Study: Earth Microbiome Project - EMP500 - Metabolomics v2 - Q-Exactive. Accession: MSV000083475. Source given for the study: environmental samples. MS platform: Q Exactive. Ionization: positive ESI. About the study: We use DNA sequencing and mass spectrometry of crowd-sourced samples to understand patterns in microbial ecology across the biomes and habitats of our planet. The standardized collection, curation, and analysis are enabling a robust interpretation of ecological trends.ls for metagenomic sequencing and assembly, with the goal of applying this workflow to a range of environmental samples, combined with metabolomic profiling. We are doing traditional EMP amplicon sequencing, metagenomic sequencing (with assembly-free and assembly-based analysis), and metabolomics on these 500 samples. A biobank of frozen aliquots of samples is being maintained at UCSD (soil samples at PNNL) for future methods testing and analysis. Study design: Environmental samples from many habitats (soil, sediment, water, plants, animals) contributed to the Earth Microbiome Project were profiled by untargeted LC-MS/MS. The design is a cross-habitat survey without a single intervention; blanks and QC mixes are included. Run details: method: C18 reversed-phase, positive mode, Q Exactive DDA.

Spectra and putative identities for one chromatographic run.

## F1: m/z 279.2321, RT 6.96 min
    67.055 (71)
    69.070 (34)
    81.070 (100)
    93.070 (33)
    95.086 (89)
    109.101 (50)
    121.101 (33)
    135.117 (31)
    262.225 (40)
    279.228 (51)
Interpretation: Unassigned.

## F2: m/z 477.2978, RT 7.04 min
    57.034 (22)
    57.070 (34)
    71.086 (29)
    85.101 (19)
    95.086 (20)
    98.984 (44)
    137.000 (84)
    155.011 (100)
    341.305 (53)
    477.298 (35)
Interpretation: Composition C24H46O7P+; not identified further. This ion alone may not settle the call. Confidence 0.96.
Peaks: 477.298: C24H46O7P+ precursor | 341.305: C21H41O3+ | 155.011: C3H8O5P+ | 137.000: C3H6O4P+ | 98.984: H4O4P+ | 95.086: C7H11+ | 85.101: C6H13+ | 71.086: C5H11+ | 57.070: C4H9+ | 57.034: C3H5O+

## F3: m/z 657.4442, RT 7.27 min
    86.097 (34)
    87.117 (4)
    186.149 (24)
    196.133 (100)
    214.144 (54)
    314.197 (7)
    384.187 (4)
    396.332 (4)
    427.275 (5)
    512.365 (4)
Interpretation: C33H57N3O9, seen as [M+NH4]+. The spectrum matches Enniatin B, CC(C)C1OC(=O)C(C(C)C)N(C)C(=O)C(C(C)C)OC(=O)C(C(C)C)N(C)C(=O)C(C(C)C)OC(=O)C(C(C)C)N(C)C1=O (MSI level 2). Compound class: Peptidomimetics.
Peaks: 314.197: C16H28NO5+ | 214.144: C11H20NO3+ | 196.133: C11H18NO2+ | 186.149: C10H20NO2+ | 86.097: C5H12N+

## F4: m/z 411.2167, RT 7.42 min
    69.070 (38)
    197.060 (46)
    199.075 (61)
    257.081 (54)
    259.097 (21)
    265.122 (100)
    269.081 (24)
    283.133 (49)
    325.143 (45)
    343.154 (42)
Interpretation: Ion formula probably C25H31O5+. Confidence 0.82.
Peaks: 343.154: C20H23O5+ loss of C5H8 | 325.143: C20H21O4+ loss of C5H10O | 283.133: C18H19O3+ | 269.081: C16H13O4+ | 265.122: C18H17O2+ | 259.097: C15H15O4+ | 257.081: C15H13O4+ | 199.075: C13H11O2+ | 197.060: C13H9O2+ | 69.070: C5H9+

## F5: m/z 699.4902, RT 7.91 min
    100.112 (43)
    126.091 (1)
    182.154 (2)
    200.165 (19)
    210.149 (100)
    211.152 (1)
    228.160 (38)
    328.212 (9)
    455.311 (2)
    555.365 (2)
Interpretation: C36H63N3O9, seen as [M+NH4]+. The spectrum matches Enniatin A, CCC(C)C1C(=O)OC(C(C)C)C(=O)N(C)C(C(C)CC)C(=O)OC(C(C)C)C(=O)N(C)C(C(C)CC)C(=O)OC(C(C)C)C(=O)N1C (MSI level 2). A positional isomer or stereoisomer could give the same spectrum. Belongs to Peptidomimetics.
Peaks: 328.212: C17H30NO5+ | 228.160: C12H22NO3+ | 210.149: C12H20NO2+ | 200.165: C11H22NO2+ | 182.154: C11H20NO+ | 100.112: C6H14N+

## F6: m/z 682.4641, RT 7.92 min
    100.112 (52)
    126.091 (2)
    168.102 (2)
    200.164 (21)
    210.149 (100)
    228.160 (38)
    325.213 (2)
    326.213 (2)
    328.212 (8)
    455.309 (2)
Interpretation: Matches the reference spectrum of Enniatin A. Formula C36H63N3O9, ion [M+H]+, structure CCC(C)C1C(=O)OC(C(C)C)C(=O)N(C)C(C(C)CC)C(=O)OC(C(C)C)C(=O)N(C)C(C(C)CC)C(=O)OC(C(C)C)C(=O)N1C. A positional isomer or stereoisomer could give the same spectrum. Compound class: Peptidomimetics.
Peaks: 328.212: C17H30NO5+ | 228.160: C12H22NO3+ | 210.149: C12H20NO2+ | 200.164: C11H22NO2+ | 100.112: C6H14N+

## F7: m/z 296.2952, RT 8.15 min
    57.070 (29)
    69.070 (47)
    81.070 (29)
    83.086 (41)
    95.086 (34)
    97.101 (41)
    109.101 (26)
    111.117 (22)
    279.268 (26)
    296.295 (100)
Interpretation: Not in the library, but it fragments like FA 22:1 amide offset by -42.0470 = -C3H6. Formula C19H37NO, [M+H]+. Likely change: C3H6 fewer (shorter chain).
Peaks: 296.295: C19H38NO+ precursor | 279.268: C19H35O+ loss of NH3 | 111.117: C8H15+ | 109.101: C8H13+ | 97.101: C7H13+ | 95.086: C7H11+ | 83.086: C6H11+ | 81.070: C6H9+ | 69.070: C5H9+ | 57.070: C4H9+

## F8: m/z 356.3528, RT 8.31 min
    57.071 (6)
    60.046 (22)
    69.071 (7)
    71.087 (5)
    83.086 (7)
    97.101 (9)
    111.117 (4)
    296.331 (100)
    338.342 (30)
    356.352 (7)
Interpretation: Likely formula C22H45NO2 ([M+H]+, ion C22H46NO2+). Confidence 0.99.
Peaks: 356.352: C22H46NO2+ precursor | 338.342: C22H44NO+ loss of H2O | 296.331: C20H42N+ loss of C2H4O2 | 111.117: C8H15+ | 97.101: C7H13+ | 83.086: C6H11+
Possible structures for C22H45NO2 [M+H]+ (probability): CCCCCCCCCCCCCCCCCC(O)C(C)NC(C)=O (in silico): 14% | none of these: 86%

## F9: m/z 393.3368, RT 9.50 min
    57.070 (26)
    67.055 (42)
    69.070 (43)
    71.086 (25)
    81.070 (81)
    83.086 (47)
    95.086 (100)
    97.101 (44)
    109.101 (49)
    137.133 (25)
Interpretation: Composition C25H45O3+; not identified further. Likely class: Glycerolipids. Confidence 1.00.
Peaks: 137.133: C10H17+ | 109.101: C8H13+ | 97.101: C7H13+ | 95.086: C7H11+ | 83.086: C6H11+ | 81.070: C6H9+ | 71.086: C5H11+ | 69.070: C5H9+ | 67.055: C5H7+ | 57.070: C4H9+
